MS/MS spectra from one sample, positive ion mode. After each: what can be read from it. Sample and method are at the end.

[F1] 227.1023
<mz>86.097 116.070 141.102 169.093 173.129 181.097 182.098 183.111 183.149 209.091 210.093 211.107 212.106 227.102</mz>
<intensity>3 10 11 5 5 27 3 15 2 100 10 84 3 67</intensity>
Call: Best ion formula, uncertain: C10H15N2O4+. Confidence 0.66. RT = 50 s.
Peaks:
116.070 C5H10NO2+
141.102 C7H13N2O+ (C3H2O3 lost)
181.097 C9H13N2O2+ (CH2O2 lost)
183.111 C9H15N2O2+ (CO2 lost)
209.091 C10H13N2O3+ (H2O lost)
227.102 C10H15N2O4+ precursor

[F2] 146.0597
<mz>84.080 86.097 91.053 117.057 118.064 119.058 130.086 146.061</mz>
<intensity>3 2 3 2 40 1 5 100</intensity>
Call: Ion formula C9H8NO+; adduct and structure open. Class: Indoles and derivatives. Confidence 1.00. RT = 58 s.
Peaks:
91.053 C7H7+ (C2HNO lost)
118.064 C8H8N+ (CO lost)
146.061 C9H8NO+ precursor

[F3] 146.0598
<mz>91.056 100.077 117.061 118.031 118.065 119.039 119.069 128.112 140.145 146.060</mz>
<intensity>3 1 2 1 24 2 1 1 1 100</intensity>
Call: Ion formula C9H8NO+; adduct and structure open. Confidence 1.00. RT = 66 s.
Peaks:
91.056 C7H7+ (C2HNO lost)
118.031 C7H4NO+ (C2H4 lost)
118.065 C8H8N+ (CO lost)
146.060 C9H8NO+ precursor

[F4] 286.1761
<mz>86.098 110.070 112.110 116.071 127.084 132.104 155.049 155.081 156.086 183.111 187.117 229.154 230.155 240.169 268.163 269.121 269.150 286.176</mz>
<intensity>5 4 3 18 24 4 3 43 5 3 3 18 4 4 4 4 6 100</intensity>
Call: Likely formula C13H23N3O4 ([M+H]+, ion C13H24N3O4+). Class: Polypeptides. Confidence 0.94. RT = 69 s.
Structure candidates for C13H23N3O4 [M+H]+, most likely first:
Gly-Pro-Ile, CCC(C)C(NC(=O)C1CCCN1C(=O)CN)C(=O)O, p=20%
Gly-Pro-Leu, CC(C)CC(NC(=O)C1CCCN1C(=O)CN)C(=O)O, p=17%
something else, p=63%
Peaks:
110.070 C5H8N3+
116.071 C5H10NO2+
155.049 C11H7O+
155.081 C7H11N2O2+
183.111 C9H15N2O2+
229.154 C11H21N2O3+ (C2H3NO lost)
240.169 C12H22N3O2+ (CH2O2 lost)
268.163 C13H22N3O3+ (H2O lost)
269.150 C13H21N2O4+ (NH3 lost)
286.176 C13H24N3O4+ precursor

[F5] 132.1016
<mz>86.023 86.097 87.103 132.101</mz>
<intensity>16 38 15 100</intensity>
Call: Likely formula C6H13NO2 ([M+H]+, ion C6H14NO2+). Class: Carboxylic acids and derivatives. Confidence 0.94. RT = 75 s.
Structure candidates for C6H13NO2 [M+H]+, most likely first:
Isoleucine, CCC(C)C(N)C(=O)O, p=30%
Leucine, CC(C)CC(N)C(=O)O, p=5%
something else, p=65%
Peaks:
86.097 C5H12N+ (CH2O2 lost)
132.101 C6H14NO2+ precursor

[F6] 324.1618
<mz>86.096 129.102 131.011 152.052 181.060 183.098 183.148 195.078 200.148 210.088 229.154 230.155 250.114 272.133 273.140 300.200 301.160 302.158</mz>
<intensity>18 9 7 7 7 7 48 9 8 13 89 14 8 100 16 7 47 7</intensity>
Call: No confident match or formula. RT = 76 s

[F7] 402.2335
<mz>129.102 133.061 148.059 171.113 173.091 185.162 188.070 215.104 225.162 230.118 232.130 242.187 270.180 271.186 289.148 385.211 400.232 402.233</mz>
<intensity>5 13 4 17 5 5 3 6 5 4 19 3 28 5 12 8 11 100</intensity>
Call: Likely formula C17H31N5O6 ([M+H]+, ion C17H32N5O6+). Confidence 0.95. RT = 83 s.
Peaks:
129.102 C6H13N2O+
133.061 C4H9N2O3+
148.059 C5H10NO4+
171.113 C8H15N2O2+
173.091 C7H13N2O3+
188.070 C11H10NO2+
215.104 C9H15N2O4+
225.162 C12H21N2O2+
230.118 C14H16NO2+
232.130 C9H18N3O4+
242.187 C12H24N3O2+
289.148 C11H21N4O5+
385.211 C17H29N4O6+ (NH3 lost)
402.233 C17H32N5O6+ precursor

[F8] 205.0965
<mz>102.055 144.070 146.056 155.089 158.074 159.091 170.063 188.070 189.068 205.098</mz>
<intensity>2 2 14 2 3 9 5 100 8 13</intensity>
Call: [M+H]+ of Tryptophan (C11H12N2O2); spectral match. NC(Cc1c[nH]c2ccccc12)C(=O)O Could also be O=C(O)CNCc1c[nH]c2ccccc12. Belongs to Organoheterocyclic compounds / Indoles and derivatives. RT = 89 s.
Peaks:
159.091 C10H11N2+ (CH2O2 lost)
188.070 C11H10NO2+ (NH3 lost)
205.098 C11H13N2O2+ precursor

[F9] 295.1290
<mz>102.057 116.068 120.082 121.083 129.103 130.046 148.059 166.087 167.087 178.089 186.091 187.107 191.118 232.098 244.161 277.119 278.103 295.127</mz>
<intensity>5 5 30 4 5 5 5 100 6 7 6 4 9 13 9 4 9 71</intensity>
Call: Formula C14H18N2O5, ion [M+H]+. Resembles Glutamylphenylalanine (NC(CCC(=O)NC(Cc1ccccc1)C(=O)O)C(=O)O) but not peak for peak; possibly an isomer. Class: Organic acids and derivatives / Carboxylic acids and derivatives. RT = 110 s.
Peaks:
120.082 C8H10N+
166.087 C9H12NO2+
186.091 C12H12NO+
232.098 C13H14NO3+ (CH5NO2 lost)
277.119 C14H17N2O4+ (H2O lost)
278.103 C14H16NO5+ (NH3 lost)
295.127 C14H19N2O5+ precursor

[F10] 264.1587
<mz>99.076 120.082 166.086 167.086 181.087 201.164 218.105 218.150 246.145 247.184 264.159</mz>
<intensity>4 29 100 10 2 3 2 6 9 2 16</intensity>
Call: [M+H]+ of C15H21NO3. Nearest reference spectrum Phe-C6:0, CCCCCC(=O)NC(Cc1ccccc1)C(=O)O; the fit is partial, so an isomer is as likely. RT = 259 s.
Peaks:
120.082 C8H10N+
166.086 C9H12NO2+ (C6H10O lost)
167.086 C13H11+ (C2H11NO3 lost)
264.159 C15H22NO3+ precursor

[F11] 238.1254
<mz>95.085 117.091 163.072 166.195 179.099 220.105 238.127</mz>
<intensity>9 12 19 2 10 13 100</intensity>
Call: Unknown. RT = 259 s

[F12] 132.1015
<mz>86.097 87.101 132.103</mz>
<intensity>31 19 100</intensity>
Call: Likely formula C6H13NO2 ([M+H]+, ion C6H14NO2+). Class: Carboxylic acids and derivatives. Confidence 0.98. RT = 260 s.
Structure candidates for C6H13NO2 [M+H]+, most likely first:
Leucine, CC(C)CC(N)C(=O)O, p=30%
Isoleucine, CCC(C)C(N)C(=O)O, p=7%
something else, p=63%
Peaks:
86.097 C5H12N+ (CH2O2 lost)
132.103 C6H14NO2+ precursor

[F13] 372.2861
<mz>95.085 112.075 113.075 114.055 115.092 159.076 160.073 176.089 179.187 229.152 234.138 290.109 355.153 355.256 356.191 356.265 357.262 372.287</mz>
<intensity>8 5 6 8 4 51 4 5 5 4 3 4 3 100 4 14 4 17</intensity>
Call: Likely formula C19H37N3O4 ([M+H]+, ion C19H38N3O4+). Class: Carboxylic acids and derivatives. Confidence 0.94. RT = 311 s.
Peaks:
95.085 C7H11+
112.075 C6H10NO+
114.055 C5H8NO2+
159.076 C6H11N2O3+
160.073 C5H10N3O3+
355.256 C19H35N2O4+ (NH3 lost)
372.287 C19H38N3O4+ precursor

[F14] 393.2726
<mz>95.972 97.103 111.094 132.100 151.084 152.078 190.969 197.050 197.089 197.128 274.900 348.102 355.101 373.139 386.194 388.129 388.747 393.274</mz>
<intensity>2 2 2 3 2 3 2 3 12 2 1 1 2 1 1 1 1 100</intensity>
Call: Likely formula C20H38N2O4 ([M+Na]+, ion C20H38N2NaO4+). Class: Carboxylic acids and derivatives. Another ion of the same compound would help confirm this. Confidence 0.90. RT = 323 s.
Peaks:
97.103 C7H13+
132.100 C6H14NO2+
151.084 C6H12N2NaO+
197.089 C7H14N2NaO3+
393.274 C20H38N2NaO4+ precursor

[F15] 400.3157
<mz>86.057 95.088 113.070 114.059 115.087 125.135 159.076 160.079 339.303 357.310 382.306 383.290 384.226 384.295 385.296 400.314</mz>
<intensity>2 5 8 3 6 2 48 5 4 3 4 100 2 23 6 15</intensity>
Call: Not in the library, but it fragments like Citrulline-C12:0 (CCCCCCCCCCCC(=O)NC(CCCNC(N)=O)C(=O)O) offset by +42.0470 = +C3H6. Formula C21H41N3O4, [M+H]+. The link is tentative. RT = 346 s.
Peaks:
113.070 C5H9N2O+
115.087 C5H11N2O+
159.076 C6H11N2O3+
339.303 C20H39N2O2+ (CH3NO2 lost)
383.290 C21H39N2O4+ (NH3 lost)
400.314 C21H42N3O4+ precursor

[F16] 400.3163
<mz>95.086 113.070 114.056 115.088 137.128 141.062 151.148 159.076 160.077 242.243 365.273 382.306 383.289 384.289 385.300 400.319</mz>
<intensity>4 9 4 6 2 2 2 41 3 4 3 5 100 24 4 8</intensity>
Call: Likely formula C21H41N3O4 ([M+H]+, ion C21H42N3O4+). Class: Carboxylic acids and derivatives. Confidence 0.98. RT = 347 s.
Structure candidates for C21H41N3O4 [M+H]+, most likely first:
Citrulline-C15:0, CCCCCCCCCCCCCCC(=O)NC(CCCNC(N)=O)C(=O)O (in silico), p=9%
something else, p=91%
Peaks:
113.070 C5H9N2O+
114.056 C5H8NO2+
115.088 C5H11N2O+
159.076 C6H11N2O3+
382.306 C21H40N3O3+ (H2O lost)
383.289 C21H39N2O4+ (NH3 lost)
400.319 C21H42N3O4+ precursor

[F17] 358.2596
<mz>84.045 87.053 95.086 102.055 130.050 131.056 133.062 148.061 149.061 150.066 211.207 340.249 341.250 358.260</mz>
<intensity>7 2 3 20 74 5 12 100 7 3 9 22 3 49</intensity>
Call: [M+H]+ of C19H35NO5; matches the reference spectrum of CCCCCCCCCCCCCC(=O)NC(CCC(=O)O)C(=O)O. The spectrum does not place double bonds or branches. RT = 351 s.
Peaks:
84.045 C4H6NO+
95.086 C7H11+
102.055 C4H8NO2+
130.050 C5H8NO3+
148.061 C5H10NO4+
211.207 C14H27O+
340.249 C19H34NO4+ (H2O lost)
358.260 C19H36NO5+ precursor

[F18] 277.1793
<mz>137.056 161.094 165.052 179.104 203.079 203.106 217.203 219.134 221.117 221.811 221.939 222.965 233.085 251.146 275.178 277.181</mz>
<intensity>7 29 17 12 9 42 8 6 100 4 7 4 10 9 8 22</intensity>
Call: Ion formula C17H25O3+; adduct and structure open. Confidence 0.93. RT = 360 s.
Peaks:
203.106 C13H15O2+ (C4H10O lost)
221.117 C13H17O3+ (C4H8 lost)

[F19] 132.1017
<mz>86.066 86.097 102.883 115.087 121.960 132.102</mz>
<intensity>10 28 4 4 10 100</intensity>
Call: Likely formula C6H13NO2 ([M+H]+, ion C6H14NO2+). Class: Carboxylic acids and derivatives. Confidence 0.92. RT = 363 s.
Structure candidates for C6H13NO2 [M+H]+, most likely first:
Isoleucine, CCC(C)C(N)C(=O)O, p=30%
Leucine, CC(C)CC(N)C(=O)O, p=5%
something else, p=65%
Peaks:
86.097 C5H12N+ (CH2O2 lost)
132.102 C6H14NO2+ precursor

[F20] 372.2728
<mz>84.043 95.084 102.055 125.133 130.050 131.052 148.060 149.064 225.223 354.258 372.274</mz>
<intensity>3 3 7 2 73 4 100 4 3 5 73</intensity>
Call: Level 2: C20H37NO5 | [M+H]+ | CCCCCCCCCCCCCCC(=O)NC(CCC(=O)O)C(=O)O The spectrum does not place double bonds or branches. RT = 365 s.
Peaks:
84.043 C4H6NO+
95.084 C7H11+
102.055 C4H8NO2+
125.133 C9H17+
130.050 C5H8NO3+
148.060 C5H10NO4+
372.274 C20H38NO5+ precursor

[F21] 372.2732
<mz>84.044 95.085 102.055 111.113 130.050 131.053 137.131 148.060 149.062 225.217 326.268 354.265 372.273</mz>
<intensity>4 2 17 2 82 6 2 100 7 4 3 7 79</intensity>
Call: Level 2: C20H37NO5 | [M+H]+ | CCCCCCCCCCCCCCC(=O)NC(CCC(=O)O)C(=O)O Chain, branch and double-bond positions are not determined. RT = 367 s.
Peaks:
84.044 C4H6NO+
95.085 C7H11+
102.055 C4H8NO2+
130.050 C5H8NO3+
137.131 C10H17+
148.060 C5H10NO4+
354.265 C20H36NO4+ (H2O lost)
372.273 C20H38NO5+ precursor

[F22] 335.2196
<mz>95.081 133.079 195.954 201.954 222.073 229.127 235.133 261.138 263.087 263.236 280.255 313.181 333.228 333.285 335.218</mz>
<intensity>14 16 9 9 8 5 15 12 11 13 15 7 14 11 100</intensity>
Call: Unknown. RT = 369 s

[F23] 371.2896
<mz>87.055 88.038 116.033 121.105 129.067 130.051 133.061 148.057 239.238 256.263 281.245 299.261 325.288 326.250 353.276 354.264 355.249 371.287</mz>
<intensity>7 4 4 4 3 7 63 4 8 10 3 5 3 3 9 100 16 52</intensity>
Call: Ion formula C20H39N2O4+; adduct and structure open. Confidence 0.99. RT = 377 s.
Peaks:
87.055 C3H7N2O+
88.038 C3H6NO2+
130.051 C5H8NO3+
133.061 C4H9N2O3+
239.238 C16H31O+
256.263 C16H34NO+
299.261 C18H35O3+ (C2H4N2O lost)
353.276 C20H37N2O3+ (H2O lost)
354.264 C20H36NO4+ (NH3 lost)
371.287 C20H39N2O4+ precursor

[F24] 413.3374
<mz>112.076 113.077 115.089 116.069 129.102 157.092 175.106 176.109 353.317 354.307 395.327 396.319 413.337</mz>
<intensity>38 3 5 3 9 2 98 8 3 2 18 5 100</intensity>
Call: Likely formula C23H44N2O4 ([M+H]+, ion C23H45N2O4+). Class: Carboxylic acids and derivatives. Confidence 0.98. RT = 383 s.
Structure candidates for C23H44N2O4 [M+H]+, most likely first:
CCCCCCCCCCCCCCCC(=O)NC(CCCNC(C)=O)C(=O)O (in silico), p=18%
CCCCCCCCCCCCCCCC(=O)NCCCC(NC(C)=O)C(=O)O, p=12%
something else, p=70%
Peaks:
112.076 C6H10NO+
129.102 C6H13N2O+
175.106 C7H15N2O3+
395.327 C23H43N2O3+ (H2O lost)
413.337 C23H45N2O4+ precursor

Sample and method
Source: Staphylococcus epidermidis
Instrument: maXis
Run details: medium: Tryptic Soy Broth; setting: healthy human skin isolate; extract: methanol; material: bacterial culture supernatant extract
Dataset: Staphylococcus healthy skin isolates
MassIVE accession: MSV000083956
